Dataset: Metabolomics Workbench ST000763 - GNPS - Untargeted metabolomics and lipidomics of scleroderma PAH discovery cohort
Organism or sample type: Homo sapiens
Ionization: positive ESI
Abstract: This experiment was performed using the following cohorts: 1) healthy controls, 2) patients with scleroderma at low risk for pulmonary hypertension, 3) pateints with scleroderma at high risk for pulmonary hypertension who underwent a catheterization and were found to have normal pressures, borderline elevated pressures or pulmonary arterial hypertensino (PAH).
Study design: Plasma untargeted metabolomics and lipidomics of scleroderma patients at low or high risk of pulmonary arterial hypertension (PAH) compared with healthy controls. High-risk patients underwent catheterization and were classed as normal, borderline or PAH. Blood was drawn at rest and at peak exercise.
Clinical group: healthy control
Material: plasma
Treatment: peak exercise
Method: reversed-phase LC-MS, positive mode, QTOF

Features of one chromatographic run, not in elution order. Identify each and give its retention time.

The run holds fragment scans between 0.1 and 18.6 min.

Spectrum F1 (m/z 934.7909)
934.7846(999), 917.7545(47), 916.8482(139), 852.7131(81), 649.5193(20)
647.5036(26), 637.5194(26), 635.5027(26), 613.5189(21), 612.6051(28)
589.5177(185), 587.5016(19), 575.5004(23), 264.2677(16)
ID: C60H104NO6+; most likely C60H100O6 as [M+NH4]+. No structure assigned. Elutes at 10.11 min.
Fragment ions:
- 934.7846 = C60H104NO6+ (precursor)
- 917.7545 = C60H101O6+ (loss of NH3)
- 649.5193 = C43H69O4+
- 647.5036 = C43H67O4+
- 637.5194 = C42H69O4+
- 635.5027 = C42H67O4+
- 613.5189 = C40H69O4+
- 612.6051 = C42H78NO+
- 589.5177 = C38H69O4+
- 587.5016 = C38H67O4+
- 575.5004 = C37H67O4+
- 264.2677 = C18H34N+

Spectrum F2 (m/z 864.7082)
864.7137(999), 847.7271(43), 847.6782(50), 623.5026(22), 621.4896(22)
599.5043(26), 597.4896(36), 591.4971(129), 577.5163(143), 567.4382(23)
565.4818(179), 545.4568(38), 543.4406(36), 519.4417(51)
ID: Formula only (level 4): C55H90O6, [M+NH4]+. Elutes at 9.49 min.
Fragment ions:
- 864.7137 = C55H94NO6+ (precursor)
- 847.6782 = C55H91O6+ (loss of NH3)
- 623.5026 = C41H67O4+
- 621.4896 = C41H65O4+
- 599.5043 = C39H67O4+
- 597.4896 = C39H65O4+
- 591.4971 = C37H67O5+
- 577.5163 = C37H69O4+
- 567.4382 = C37H59O4+
- 565.4818 = C35H65O5+
- 545.4568 = C35H61O4+
- 543.4406 = C35H59O4+
- 519.4417 = C33H59O4+

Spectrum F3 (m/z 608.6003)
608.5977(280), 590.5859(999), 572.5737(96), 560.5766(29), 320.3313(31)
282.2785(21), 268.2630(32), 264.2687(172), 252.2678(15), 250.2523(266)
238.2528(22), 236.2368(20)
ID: C39H78NO3+; most likely C39H77NO3 as [M+H]+. No structure assigned. Likely class: Sphingolipids. Elutes at 8.14 min.
Fragment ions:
- 608.5977 = C39H78NO3+ (precursor)
- 590.5859 = C39H76NO2+ (loss of H2O)
- 572.5737 = C39H74NO+ (loss of 2 H2O)
- 264.2687 = C18H34N+
- 250.2523 = C17H32N+

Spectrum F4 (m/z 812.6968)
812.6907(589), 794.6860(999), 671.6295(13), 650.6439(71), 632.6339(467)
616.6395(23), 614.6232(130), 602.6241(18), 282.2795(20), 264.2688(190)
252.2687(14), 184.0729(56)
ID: The ion is C48H94NO8+. Likely class: Sphingolipids. Elutes at 8.35 min.
Fragment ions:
- 812.6907 = C48H94NO8+ (precursor)
- 794.6860 = C48H92NO7+ (loss of H2O)
- 650.6439 = C42H84NO3+
- 632.6339 = C42H82NO2+
- 614.6232 = C42H80NO+
- 264.2688 = C18H34N+

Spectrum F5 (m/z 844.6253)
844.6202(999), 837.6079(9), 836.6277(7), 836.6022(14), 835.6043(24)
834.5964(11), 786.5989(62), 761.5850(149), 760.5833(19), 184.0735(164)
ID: ether phosphatidylcholine; PC O-42:8; C50H86NO7P; [M+H]+. Elutes at 6.73 min.
Fragment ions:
- 844.6202 = C50H87NO7P+ (precursor)
- 761.5850 = C46H82O6P+ (loss of C4H5NO)
- 184.0735 = C5H15NO4P+

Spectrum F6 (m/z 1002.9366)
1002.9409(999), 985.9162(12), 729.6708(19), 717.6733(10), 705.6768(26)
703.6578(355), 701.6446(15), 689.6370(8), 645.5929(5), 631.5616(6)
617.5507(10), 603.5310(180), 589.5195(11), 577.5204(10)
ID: Lipid: TG 61:2 (C64H120O6, [M+NH4]+). Elutes at 11.63 min.
Fragment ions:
- 1002.9409 = C64H124NO6+ (precursor)
- 729.6708 = C48H89O4+
- 705.6768 = C46H89O4+
- 703.6578 = C46H87O4+
- 701.6446 = C46H85O4+
- 603.5310 = C39H71O4+

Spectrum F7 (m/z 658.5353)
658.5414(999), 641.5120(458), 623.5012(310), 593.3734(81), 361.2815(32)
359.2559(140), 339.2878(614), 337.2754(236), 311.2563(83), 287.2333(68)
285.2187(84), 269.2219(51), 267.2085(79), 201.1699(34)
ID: The ion is C41H72NO5+. Likely class: Glycerolipids. Elutes at 7.23 min.
Fragment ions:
- 658.5414 = C41H72NO5+ (precursor)
- 641.5120 = C41H69O5+ (loss of NH3)
- 623.5012 = C41H67O4+ (loss of H2O + NH3)
- 359.2559 = C23H35O3+
- 339.2878 = C21H39O3+
- 311.2563 = C19H35O3+

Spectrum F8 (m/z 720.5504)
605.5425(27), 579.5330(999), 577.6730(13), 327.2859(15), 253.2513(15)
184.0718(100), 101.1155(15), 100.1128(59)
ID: The ion is C39H79NO8P+. Likely class: Glycerophospholipids. Elutes at 7.58 min.
Fragment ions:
- 579.5330 = C37H71O4+
- 184.0718 = C9H12O4+•
- 100.1128 = C6H14N+

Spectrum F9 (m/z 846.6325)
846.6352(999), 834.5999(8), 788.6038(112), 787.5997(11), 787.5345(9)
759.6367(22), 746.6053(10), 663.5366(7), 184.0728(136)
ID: Lipid: PC O-42:7 (C50H88NO7P, [M+H]+). Elutes at 7.12 min.
Fragment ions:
- 846.6352 = C50H89NO7P+ (precursor)
- 788.6038 = C48H85O6P+•
- 787.5997 = C48H84O6P+ (loss of C2H5NO)
- 184.0728 = C5H15NO4P+

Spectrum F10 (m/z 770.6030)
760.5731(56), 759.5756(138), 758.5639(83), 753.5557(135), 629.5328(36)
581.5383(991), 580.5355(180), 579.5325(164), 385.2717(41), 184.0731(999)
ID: Level 3: PC O-36:3 | C44H84NO7P | [M+H]+. Elutes at 6.34 min.
Fragment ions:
- 579.5325 = C37H71O4+
- 184.0731 = C5H15NO4P+
